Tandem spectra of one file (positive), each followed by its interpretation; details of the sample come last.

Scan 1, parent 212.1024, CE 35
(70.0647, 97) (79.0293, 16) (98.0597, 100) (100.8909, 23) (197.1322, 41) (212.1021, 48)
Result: Composition C9H14N3O3+; not identified further. Confidence 1.00. Elutes at 299 s.
Fragment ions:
  70.0647 = C4H8N+
  79.0293 = C4H3N2+
  98.0597 = C5H8NO+
  212.1021 = C9H14N3O3+ precursor

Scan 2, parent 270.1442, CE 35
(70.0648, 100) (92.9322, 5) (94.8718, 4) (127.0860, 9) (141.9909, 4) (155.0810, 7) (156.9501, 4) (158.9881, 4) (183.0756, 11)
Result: Ion C12H20N3O4+, likely [M+H]+ of C12H19N3O4; structure open. Class: Carboxylic acids and derivatives. Confidence 0.98. Elutes at 299 s.
Fragment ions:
  70.0648 = C4H8N+
  127.0860 = C6H11N2O+
  155.0810 = C7H11N2O2+
  183.0756 = C8H11N2O3+

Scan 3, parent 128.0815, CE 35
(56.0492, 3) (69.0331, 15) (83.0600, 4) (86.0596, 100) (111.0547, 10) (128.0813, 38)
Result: Composition C5H10N3O+; not identified further. Confidence 1.00. Elutes at 300 s.
Fragment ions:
  69.0331 = C4H5O+
  86.0596 = C4H8NO+
  111.0547 = C5H7N2O+
  128.0813 = C5H10N3O+ precursor
Possible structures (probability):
  4-guanidinobutanoic acid, NC(N)=NCCCC(=O)O as [M+H-H2O]+ (0.07)
  NC1=NCCCC(=O)N1 as [M+H]+ (in silico) (0.04)
  not listed (0.89)

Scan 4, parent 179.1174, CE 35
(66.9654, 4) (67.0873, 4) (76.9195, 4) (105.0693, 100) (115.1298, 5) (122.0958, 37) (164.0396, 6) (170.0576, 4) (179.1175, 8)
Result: Composition C10H15N2O+; not identified further. Confidence 1.00. Elutes at 302 s.
Fragment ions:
  105.0693 = C8H9+
  122.0958 = C8H12N+
  179.1175 = C10H15N2O+ precursor

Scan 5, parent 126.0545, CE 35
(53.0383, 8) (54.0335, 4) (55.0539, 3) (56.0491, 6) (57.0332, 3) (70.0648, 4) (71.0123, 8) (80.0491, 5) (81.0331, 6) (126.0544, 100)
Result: Composition C6H8NO2+; not identified further. Confidence 1.00. Elutes at 302 s.
Fragment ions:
  53.0383 = C4H5+
  54.0335 = C3H4N+
  55.0539 = C4H7+
  56.0491 = C3H6N+
  57.0332 = C3H5O+
  70.0648 = C4H8N+
  71.0123 = C3H3O2+
  80.0491 = C5H6N+
  81.0331 = C5H5O+
  126.0544 = C6H8NO2+ precursor

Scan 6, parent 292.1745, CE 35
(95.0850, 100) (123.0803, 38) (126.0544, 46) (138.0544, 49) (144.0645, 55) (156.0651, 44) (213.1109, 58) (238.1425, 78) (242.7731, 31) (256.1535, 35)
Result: Ion C13H26NO6+, likely [M+H]+ of C13H25NO6; structure open. Confidence 0.80. Elutes at 302 s.
Fragment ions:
  95.0850 = C7H11+
  123.0803 = C8H11O+
  126.0544 = C6H8NO2+
  138.0544 = C7H8NO2+
  144.0645 = C6H10NO3+
  156.0651 = C7H10NO3+
  213.1109 = C11H17O4+
  238.1425 = C13H20NO3+
  256.1535 = C13H22NO4+

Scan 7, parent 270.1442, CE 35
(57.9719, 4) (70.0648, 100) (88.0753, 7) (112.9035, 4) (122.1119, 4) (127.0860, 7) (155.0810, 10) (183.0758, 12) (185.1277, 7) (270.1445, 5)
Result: Ion C12H20N3O4+, likely [M+H]+ of C12H19N3O4; structure open. Confidence 0.99. Elutes at 303 s.
Fragment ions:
  70.0648 = C4H8N+
  88.0753 = C4H10NO+
  127.0860 = C6H11N2O+
  155.0810 = C7H11N2O2+
  183.0758 = C8H11N2O3+
  185.1277 = C9H17N2O2+
  270.1445 = C12H20N3O4+ precursor

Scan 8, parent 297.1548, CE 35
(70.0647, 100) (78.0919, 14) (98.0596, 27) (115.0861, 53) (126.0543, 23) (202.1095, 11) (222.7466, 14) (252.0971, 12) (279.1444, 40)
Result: Ion C13H21N4O4+, likely [M+H]+ of C13H20N4O4; structure open. Confidence 0.96. Elutes at 304 s.
Fragment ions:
  70.0647 = C4H8N+
  98.0596 = C5H8NO+
  115.0861 = C5H11N2O+
  126.0543 = C6H8NO2+
  202.1095 = C12H14N2O+•
  252.0971 = C11H14N3O4+
  279.1444 = C13H19N4O3+
Possible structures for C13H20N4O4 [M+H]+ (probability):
  NC(=O)C1CCCN1C(=O)CNC(=O)C1CCCN1C=O (in silico) (0.13)
  CC(NC(=O)C1CCC(=O)N1)C(=O)N1CCCC1C(N)=O (0.04)
  not listed (0.83)

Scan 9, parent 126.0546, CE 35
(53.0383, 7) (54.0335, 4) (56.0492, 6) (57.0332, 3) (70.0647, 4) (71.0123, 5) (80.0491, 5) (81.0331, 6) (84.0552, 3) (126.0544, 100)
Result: Composition C6H8NO2+; not identified further. Confidence 1.00. Elutes at 305 s.
Fragment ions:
  53.0383 = C4H5+
  54.0335 = C3H4N+
  56.0492 = C3H6N+
  57.0332 = C3H5O+
  70.0647 = C4H8N+
  71.0123 = C3H3O2+
  80.0491 = C5H6N+
  81.0331 = C5H5O+
  126.0544 = C6H8NO2+ precursor

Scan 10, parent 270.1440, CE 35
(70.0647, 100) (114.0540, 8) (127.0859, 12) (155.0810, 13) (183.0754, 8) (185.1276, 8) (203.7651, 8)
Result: Ion C12H20N3O4+, likely [M+H]+ of C12H19N3O4; structure open. Confidence 0.99. Elutes at 306 s.
Fragment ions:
  70.0647 = C4H8N+
  114.0540 = C5H8NO2+
  127.0859 = C6H11N2O+
  155.0810 = C7H11N2O2+
  183.0754 = C8H11N2O3+
  185.1276 = C9H17N2O2+

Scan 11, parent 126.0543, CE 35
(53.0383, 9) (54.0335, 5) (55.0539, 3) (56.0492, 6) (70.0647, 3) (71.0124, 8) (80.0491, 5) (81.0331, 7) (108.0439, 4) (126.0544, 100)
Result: Composition C6H8NO2+; not identified further. Confidence 1.00. Elutes at 308 s.
Fragment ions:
  53.0383 = C4H5+
  54.0335 = C3H4N+
  55.0539 = C4H7+
  56.0492 = C3H6N+
  70.0647 = C4H8N+
  71.0124 = C3H3O2+
  80.0491 = C5H6N+
  81.0331 = C5H5O+
  108.0439 = C6H6NO+
  126.0544 = C6H8NO2+ precursor

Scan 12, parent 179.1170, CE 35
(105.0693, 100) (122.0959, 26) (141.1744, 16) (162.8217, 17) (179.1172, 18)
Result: Composition C10H15N2O+; not identified further. Confidence 0.93. Elutes at 308 s.
Fragment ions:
  105.0693 = C8H9+
  122.0959 = C8H12N+
  179.1172 = C10H15N2O+ precursor

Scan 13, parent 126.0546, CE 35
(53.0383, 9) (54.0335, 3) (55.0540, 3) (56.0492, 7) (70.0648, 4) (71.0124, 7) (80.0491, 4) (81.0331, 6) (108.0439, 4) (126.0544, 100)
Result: Composition C6H8NO2+; not identified further. Confidence 1.00. Elutes at 311 s.
Fragment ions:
  53.0383 = C4H5+
  54.0335 = C3H4N+
  55.0540 = C4H7+
  56.0492 = C3H6N+
  70.0648 = C4H8N+
  71.0124 = C3H3O2+
  80.0491 = C5H6N+
  81.0331 = C5H5O+
  108.0439 = C6H6NO+
  126.0544 = C6H8NO2+ precursor

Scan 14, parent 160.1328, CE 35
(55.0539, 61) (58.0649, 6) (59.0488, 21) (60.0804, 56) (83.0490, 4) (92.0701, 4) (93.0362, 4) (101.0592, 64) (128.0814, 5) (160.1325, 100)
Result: Composition C8H18NO2+; not identified further. May be an in-source fragment. Confidence 1.00. Elutes at 313 s.
Fragment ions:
  55.0539 = C4H7+
  58.0649 = C3H8N+
  59.0488 = C3H7O+
  60.0804 = C3H10N+
  83.0490 = C5H7O+
  92.0701 = C3H10NO2+
  101.0592 = C5H9O2+
  160.1325 = C8H18NO2+ precursor

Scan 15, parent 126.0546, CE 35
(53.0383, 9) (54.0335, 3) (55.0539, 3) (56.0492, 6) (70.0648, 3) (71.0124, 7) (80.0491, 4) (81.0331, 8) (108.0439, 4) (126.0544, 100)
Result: Ion C6H8NO2+, likely [M+H]+ of C6H7NO2; structure open. Confidence 0.99. Elutes at 314 s.
Fragment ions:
  53.0383 = C4H5+
  54.0335 = C3H4N+
  55.0539 = C4H7+
  56.0492 = C3H6N+
  70.0648 = C4H8N+
  71.0124 = C3H3O2+
  80.0491 = C5H6N+
  81.0331 = C5H5O+
  108.0439 = C6H6NO+
  126.0544 = C6H8NO2+ precursor
Possible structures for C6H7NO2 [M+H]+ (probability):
  2-methyl-4H-1,4-oxazepin-5-one, CC1=CNC(=O)C=CO1 (0.06)
  Cc1occc(=O)c1N (in silico) (0.04)
  Cc1c(N)occc1=O (in silico) (0.03)
  not listed (0.87)

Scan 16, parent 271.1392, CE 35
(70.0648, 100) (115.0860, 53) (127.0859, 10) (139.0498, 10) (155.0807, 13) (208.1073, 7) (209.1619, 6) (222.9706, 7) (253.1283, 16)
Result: Ion C11H19N4O4+, likely [M+H]+ of C11H18N4O4; structure open. Confidence 0.98. Elutes at 317 s.
Fragment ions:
  70.0648 = C4H8N+
  115.0860 = C5H11N2O+
  127.0859 = C6H11N2O+
  139.0498 = C6H7N2O2+
  155.0807 = C7H11N2O2+
  208.1073 = C10H14N3O2+
  253.1283 = C11H17N4O3+
Possible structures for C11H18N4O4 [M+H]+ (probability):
  CC(=O)NCC(=O)NCC(=O)N1CCCC1C(N)=O (in silico) (0.19)
  not listed (0.81)

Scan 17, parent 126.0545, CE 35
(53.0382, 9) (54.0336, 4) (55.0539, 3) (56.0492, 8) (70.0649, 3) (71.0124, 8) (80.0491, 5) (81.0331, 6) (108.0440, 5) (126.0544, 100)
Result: Ion C6H8NO2+, likely [M+H]+ of C6H7NO2; structure open. Confidence 0.99. Elutes at 317 s.
Fragment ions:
  53.0382 = C4H5+
  54.0336 = C3H4N+
  55.0539 = C4H7+
  56.0492 = C3H6N+
  70.0649 = C4H8N+
  71.0124 = C3H3O2+
  80.0491 = C5H6N+
  81.0331 = C5H5O+
  108.0440 = C6H6NO+
  126.0544 = C6H8NO2+ precursor
Possible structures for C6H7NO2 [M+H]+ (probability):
  2-methyl-4H-1,4-oxazepin-5-one, CC1=CNC(=O)C=CO1 (0.06)
  Cc1occc(=O)c1N (in silico) (0.04)
  Cc1c(N)occc1=O (in silico) (0.03)
  not listed (0.87)

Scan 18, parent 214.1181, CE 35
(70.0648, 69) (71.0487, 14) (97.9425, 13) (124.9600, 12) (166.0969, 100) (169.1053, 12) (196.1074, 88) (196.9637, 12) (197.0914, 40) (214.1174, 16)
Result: Ion C9H16N3O3+, likely [M+H]+ of C9H15N3O3; structure open. Confidence 0.72. Elutes at 318 s.
Fragment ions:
  70.0648 = C4H8N+
  71.0487 = C4H7O+
  166.0969 = C8H12N3O+
  196.1074 = C9H14N3O2+
  197.0914 = C9H13N2O3+
  214.1174 = C9H16N3O3+ precursor

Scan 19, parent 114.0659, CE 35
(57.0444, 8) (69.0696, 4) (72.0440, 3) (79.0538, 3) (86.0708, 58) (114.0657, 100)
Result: Ion C4H8N3O+, likely [M+H]+ of C4H7N3O; structure open. Confidence 0.91. Elutes at 319 s.
Fragment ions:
  57.0444 = C2H5N2+
  72.0440 = C3H6NO+
  86.0708 = C3H8N3+
  114.0657 = C4H8N3O+ precursor
Possible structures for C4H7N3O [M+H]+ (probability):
  Creatinine, Cn1cc(O)nc1N (0.35)
  2-amino-3-methylimidazol-4-ol, Cn1c(O)cnc1N (0.03)
  not listed (0.62)

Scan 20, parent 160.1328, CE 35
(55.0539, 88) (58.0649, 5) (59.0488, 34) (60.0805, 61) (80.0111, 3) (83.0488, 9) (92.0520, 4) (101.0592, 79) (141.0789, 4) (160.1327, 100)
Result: Composition C8H18NO2+; not identified further. May be an in-source fragment. Confidence 1.00. Elutes at 320 s.
Fragment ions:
  55.0539 = C4H7+
  58.0649 = C3H8N+
  59.0488 = C3H7O+
  60.0805 = C3H10N+
  83.0488 = C5H7O+
  101.0592 = C5H9O2+
  160.1327 = C8H18NO2+ precursor

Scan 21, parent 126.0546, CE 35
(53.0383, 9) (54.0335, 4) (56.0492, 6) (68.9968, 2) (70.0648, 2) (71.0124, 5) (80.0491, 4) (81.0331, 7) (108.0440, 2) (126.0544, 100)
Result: Ion C6H8NO2+, likely [M+H]+ of C6H7NO2; structure open. Confidence 0.99. Elutes at 321 s.
Fragment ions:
  53.0383 = C4H5+
  54.0335 = C3H4N+
  56.0492 = C3H6N+
  68.9968 = C3HO2+
  70.0648 = C4H8N+
  71.0124 = C3H3O2+
  80.0491 = C5H6N+
  81.0331 = C5H5O+
  108.0440 = C6H6NO+
  126.0544 = C6H8NO2+ precursor
Possible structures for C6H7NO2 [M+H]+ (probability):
  2-methyl-4H-1,4-oxazepin-5-one, CC1=CNC(=O)C=CO1 (0.06)
  Cc1occc(=O)c1N (in silico) (0.04)
  Cc1c(N)occc1=O (in silico) (0.03)
  not listed (0.87)

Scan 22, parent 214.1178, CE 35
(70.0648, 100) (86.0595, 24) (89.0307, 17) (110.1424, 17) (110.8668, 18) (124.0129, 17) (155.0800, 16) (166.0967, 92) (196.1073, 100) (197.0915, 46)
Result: Ion C9H16N3O3+, likely [M+H]+ of C9H15N3O3; structure open. Confidence 0.72. Elutes at 322 s.
Fragment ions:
  70.0648 = C4H8N+
  86.0595 = C4H8NO+
  155.0800 = C7H11N2O2+
  166.0967 = C8H12N3O+
  196.1073 = C9H14N3O2+
  197.0915 = C9H13N2O3+

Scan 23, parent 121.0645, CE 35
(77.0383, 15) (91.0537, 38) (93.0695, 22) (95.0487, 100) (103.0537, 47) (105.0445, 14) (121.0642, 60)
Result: Composition C8H9O+; not identified further. Confidence 1.00. Elutes at 322 s.
Fragment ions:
  77.0383 = C6H5+
  91.0537 = C7H7+
  93.0695 = C7H9+
  95.0487 = C6H7O+
  103.0537 = C8H7+
  121.0642 = C8H9O+ precursor

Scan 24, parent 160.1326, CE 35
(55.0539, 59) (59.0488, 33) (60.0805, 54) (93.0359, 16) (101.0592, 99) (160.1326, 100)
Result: Composition C8H18NO2+; not identified further. May be an in-source fragment. Confidence 1.00. Elutes at 323 s.
Fragment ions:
  55.0539 = C4H7+
  59.0488 = C3H7O+
  60.0805 = C3H10N+
  101.0592 = C5H9O2+
  160.1326 = C8H18NO2+ precursor

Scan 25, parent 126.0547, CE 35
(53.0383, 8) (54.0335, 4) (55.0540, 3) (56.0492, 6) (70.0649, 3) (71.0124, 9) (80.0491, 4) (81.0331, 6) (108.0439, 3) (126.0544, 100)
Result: Ion C6H8NO2+, likely [M+H]+ of C6H7NO2; structure open. Confidence 0.98. Elutes at 324 s.
Fragment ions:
  53.0383 = C4H5+
  54.0335 = C3H4N+
  55.0540 = C4H7+
  56.0492 = C3H6N+
  70.0649 = C4H8N+
  71.0124 = C3H3O2+
  80.0491 = C5H6N+
  81.0331 = C5H5O+
  108.0439 = C6H6NO+
  126.0544 = C6H8NO2+ precursor
Possible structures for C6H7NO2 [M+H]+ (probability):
  2-methyl-4H-1,4-oxazepin-5-one, CC1=CNC(=O)C=CO1 (0.06)
  Cc1occc(=O)c1N (in silico) (0.04)
  Cc1c(N)occc1=O (in silico) (0.03)
  not listed (0.87)

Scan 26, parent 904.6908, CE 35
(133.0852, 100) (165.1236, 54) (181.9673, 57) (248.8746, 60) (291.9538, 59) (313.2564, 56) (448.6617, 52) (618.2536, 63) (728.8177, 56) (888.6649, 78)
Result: No annotation. Elutes at 325 s.

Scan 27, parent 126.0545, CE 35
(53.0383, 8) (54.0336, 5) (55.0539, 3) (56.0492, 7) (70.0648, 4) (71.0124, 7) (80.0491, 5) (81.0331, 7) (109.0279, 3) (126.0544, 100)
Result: Ion C6H8NO2+, likely [M+H]+ of C6H7NO2; structure open. Confidence 0.99. Elutes at 327 s.
Fragment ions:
  53.0383 = C4H5+
  54.0336 = C3H4N+
  55.0539 = C4H7+
  56.0492 = C3H6N+
  70.0648 = C4H8N+
  71.0124 = C3H3O2+
  80.0491 = C5H6N+
  81.0331 = C5H5O+
  109.0279 = C6H5O2+
  126.0544 = C6H8NO2+ precursor
Possible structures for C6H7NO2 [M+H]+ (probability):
  2-methyl-4H-1,4-oxazepin-5-one, CC1=CNC(=O)C=CO1 (0.06)
  Cc1occc(=O)c1N (in silico) (0.04)
  Cc1c(N)occc1=O (in silico) (0.03)
  not listed (0.87)

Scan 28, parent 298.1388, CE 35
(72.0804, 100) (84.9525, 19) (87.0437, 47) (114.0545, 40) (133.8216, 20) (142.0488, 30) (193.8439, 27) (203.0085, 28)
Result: Composition C13H20N3O5+; not identified further. Confidence 0.97. Elutes at 327 s.
Fragment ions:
  72.0804 = C4H10N+
  87.0437 = C4H7O2+
  114.0545 = C5H8NO2+
  142.0488 = C6H8NO3+

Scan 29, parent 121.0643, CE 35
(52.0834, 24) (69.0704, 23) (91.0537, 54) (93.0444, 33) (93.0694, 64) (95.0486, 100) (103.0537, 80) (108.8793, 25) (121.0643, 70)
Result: Composition C8H9O+; not identified further. Confidence 1.00. Elutes at 329 s.
Fragment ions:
  91.0537 = C7H7+
  93.0694 = C7H9+
  95.0486 = C6H7O+
  103.0537 = C8H7+
  121.0643 = C8H9O+ precursor

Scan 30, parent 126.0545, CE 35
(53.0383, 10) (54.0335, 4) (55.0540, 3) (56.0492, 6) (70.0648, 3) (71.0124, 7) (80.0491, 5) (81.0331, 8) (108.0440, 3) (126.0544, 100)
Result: Composition C6H8NO2+; not identified further. Confidence 1.00. Elutes at 329 s.
Fragment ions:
  53.0383 = C4H5+
  54.0335 = C3H4N+
  55.0540 = C4H7+
  56.0492 = C3H6N+
  70.0648 = C4H8N+
  71.0124 = C3H3O2+
  80.0491 = C5H6N+
  81.0331 = C5H5O+
  108.0440 = C6H6NO+
  126.0544 = C6H8NO2+ precursor

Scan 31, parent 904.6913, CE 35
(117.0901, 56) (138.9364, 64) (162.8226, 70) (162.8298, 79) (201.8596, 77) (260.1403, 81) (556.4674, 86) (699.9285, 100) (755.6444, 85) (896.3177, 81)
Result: Unassigned. Elutes at 330 s.

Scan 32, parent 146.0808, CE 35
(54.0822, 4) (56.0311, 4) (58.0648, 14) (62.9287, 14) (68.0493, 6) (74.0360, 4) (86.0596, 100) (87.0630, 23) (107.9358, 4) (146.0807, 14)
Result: Ion C6H12NO3+, likely [M+H]+ of C6H11NO3; structure open. Confidence 0.95. Elutes at 332 s.
Fragment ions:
  58.0648 = C3H8N+
  68.0493 = C4H6N+
  86.0596 = C4H8NO+
  146.0807 = C6H12NO3+ precursor
Possible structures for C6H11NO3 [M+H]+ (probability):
  COC(=O)C1CC(O)CN1 (0.43)
  not listed (0.57)

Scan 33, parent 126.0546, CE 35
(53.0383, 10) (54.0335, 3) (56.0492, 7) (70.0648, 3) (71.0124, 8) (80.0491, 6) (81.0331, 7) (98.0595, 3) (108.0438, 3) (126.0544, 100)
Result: Composition C6H8NO2+; not identified further. Confidence 1.00. Elutes at 332 s.
Fragment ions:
  53.0383 = C4H5+
  54.0335 = C3H4N+
  56.0492 = C3H6N+
  70.0648 = C4H8N+
  71.0124 = C3H3O2+
  80.0491 = C5H6N+
  81.0331 = C5H5O+
  98.0595 = C5H8NO+
  108.0438 = C6H6NO+
  126.0544 = C6H8NO2+ precursor

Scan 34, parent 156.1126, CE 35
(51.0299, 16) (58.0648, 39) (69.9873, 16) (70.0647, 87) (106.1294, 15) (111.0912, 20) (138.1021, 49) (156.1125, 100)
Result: Ion C7H14N3O+, likely [M+H]+ of C7H13N3O; structure open. Confidence 0.77. Elutes at 333 s.
Fragment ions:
  58.0648 = C3H8N+
  70.0647 = C4H8N+
  111.0912 = C6H11N2+
  138.1021 = C7H12N3+
  156.1125 = C7H14N3O+ precursor

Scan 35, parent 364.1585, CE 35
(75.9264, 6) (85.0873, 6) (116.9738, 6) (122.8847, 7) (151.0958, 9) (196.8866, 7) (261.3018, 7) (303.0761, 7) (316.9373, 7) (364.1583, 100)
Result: No annotation. Elutes at 334 s.

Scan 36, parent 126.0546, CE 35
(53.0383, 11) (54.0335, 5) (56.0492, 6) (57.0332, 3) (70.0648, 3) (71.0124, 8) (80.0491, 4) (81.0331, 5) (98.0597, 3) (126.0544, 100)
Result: Composition C6H8NO2+; not identified further. Confidence 1.00. Elutes at 335 s.
Fragment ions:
  53.0383 = C4H5+
  54.0335 = C3H4N+
  56.0492 = C3H6N+
  57.0332 = C3H5O+
  70.0648 = C4H8N+
  71.0124 = C3H3O2+
  80.0491 = C5H6N+
  81.0331 = C5H5O+
  98.0597 = C5H8NO+
  126.0544 = C6H8NO2+ precursor

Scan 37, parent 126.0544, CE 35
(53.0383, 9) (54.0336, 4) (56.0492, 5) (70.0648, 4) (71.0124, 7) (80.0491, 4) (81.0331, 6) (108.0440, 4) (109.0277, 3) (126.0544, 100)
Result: Composition C6H8NO2+; not identified further. Confidence 1.00. Elutes at 338 s.
Fragment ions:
  53.0383 = C4H5+
  54.0336 = C3H4N+
  56.0492 = C3H6N+
  70.0648 = C4H8N+
  71.0124 = C3H3O2+
  80.0491 = C5H6N+
  81.0331 = C5H5O+
  108.0440 = C6H6NO+
  109.0277 = C6H5O2+
  126.0544 = C6H8NO2+ precursor

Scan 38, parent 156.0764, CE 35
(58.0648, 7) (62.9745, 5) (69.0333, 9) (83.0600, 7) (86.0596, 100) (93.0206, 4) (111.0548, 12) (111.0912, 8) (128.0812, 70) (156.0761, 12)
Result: Composition C6H10N3O2+; not identified further. Confidence 1.00. Elutes at 340 s.
Fragment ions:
  58.0648 = C3H8N+
  69.0333 = C4H5O+
  83.0600 = C4H7N2+
  86.0596 = C4H8NO+
  111.0548 = C5H7N2O+
  128.0812 = C5H10N3O+
  156.0761 = C6H10N3O2+ precursor

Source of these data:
Source: Homo sapiens
Acquired on: Obitrap ID-X Tribrid
Run details: method: HILIC, positive ESI, metabolomics; time: 834 days post-mortem; clinical group: deceased body donor; material: tibial bone; decomposition stage: Skeletonised
Data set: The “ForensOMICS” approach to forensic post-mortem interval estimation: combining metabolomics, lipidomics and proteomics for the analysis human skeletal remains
